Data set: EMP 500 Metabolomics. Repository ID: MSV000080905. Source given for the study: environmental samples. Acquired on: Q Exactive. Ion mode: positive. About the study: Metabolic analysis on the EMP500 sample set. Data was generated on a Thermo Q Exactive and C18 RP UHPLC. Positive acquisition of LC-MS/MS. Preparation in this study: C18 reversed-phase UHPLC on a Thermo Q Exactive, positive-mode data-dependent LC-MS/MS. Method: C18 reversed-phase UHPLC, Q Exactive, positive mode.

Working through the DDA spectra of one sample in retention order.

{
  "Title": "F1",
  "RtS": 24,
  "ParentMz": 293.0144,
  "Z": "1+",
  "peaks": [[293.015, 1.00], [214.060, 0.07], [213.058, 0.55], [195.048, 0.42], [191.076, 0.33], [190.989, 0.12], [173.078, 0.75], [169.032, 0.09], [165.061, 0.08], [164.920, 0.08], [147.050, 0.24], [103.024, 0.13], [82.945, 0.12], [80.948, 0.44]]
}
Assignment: Not annotated.

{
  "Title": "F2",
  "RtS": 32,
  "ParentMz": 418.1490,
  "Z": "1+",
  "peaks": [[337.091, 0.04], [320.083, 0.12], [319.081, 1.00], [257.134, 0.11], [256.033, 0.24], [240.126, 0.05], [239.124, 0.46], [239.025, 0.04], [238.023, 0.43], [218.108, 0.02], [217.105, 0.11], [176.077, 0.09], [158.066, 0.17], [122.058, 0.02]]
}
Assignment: No confident match or formula.

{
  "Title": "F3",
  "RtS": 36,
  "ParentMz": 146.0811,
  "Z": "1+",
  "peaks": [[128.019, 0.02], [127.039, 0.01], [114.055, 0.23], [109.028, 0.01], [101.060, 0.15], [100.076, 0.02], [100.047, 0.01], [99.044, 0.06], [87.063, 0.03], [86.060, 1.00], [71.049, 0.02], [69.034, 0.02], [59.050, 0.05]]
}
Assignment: Ion C6H12NO3+, likely [M+H]+ of C6H11NO3; structure open. Estimated probability 0.97.
Fragment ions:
- 59.050 C3H7O+ (C3H5NO2 lost)
- 86.060 C4H8NO+ (C2H4O2 lost)
- 99.044 C5H7O2+ (CH5NO lost)
- 101.060 C5H9O2+ (CH3NO lost)
- 114.055 C5H8NO2+ (CH4O lost)

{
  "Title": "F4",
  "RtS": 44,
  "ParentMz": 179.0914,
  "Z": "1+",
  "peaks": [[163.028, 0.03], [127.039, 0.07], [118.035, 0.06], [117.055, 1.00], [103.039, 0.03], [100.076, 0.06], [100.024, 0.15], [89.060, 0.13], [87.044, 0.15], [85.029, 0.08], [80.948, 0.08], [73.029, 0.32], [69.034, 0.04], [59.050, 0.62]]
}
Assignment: Ion C7H15O5+, likely [M+H]+ of C7H14O5; structure open. Estimated probability 0.94.
Possible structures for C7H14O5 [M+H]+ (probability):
- 2-(2-hydroxyethoxy)ethyl 2-methoxyacetate, COCC(=O)OCCOCCO 7%
- methyl 2-[2-(2-hydroxyethoxy)ethoxy]acetate, COC(=O)COCCOCCO 6%
- none of these 87%
Fragment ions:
- 59.050 C3H7O+ (C4H8O4 lost)
- 73.029 C3H5O2+ (C4H10O3 lost)
- 85.029 C4H5O2+ (C3H10O3 lost)
- 87.044 C4H7O2+ (C3H8O3 lost)
- 89.060 C4H9O2+ (C3H6O3 lost)
- 117.055 C5H9O3+ (C2H6O2 lost)
- 127.039 C6H7O3+ (CH8O2 lost)

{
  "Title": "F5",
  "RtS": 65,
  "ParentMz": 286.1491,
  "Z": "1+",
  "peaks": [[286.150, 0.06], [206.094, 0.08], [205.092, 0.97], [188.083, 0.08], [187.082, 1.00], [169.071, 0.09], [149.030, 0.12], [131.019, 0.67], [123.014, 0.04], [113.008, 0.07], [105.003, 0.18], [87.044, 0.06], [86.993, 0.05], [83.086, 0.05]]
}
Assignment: No annotation.
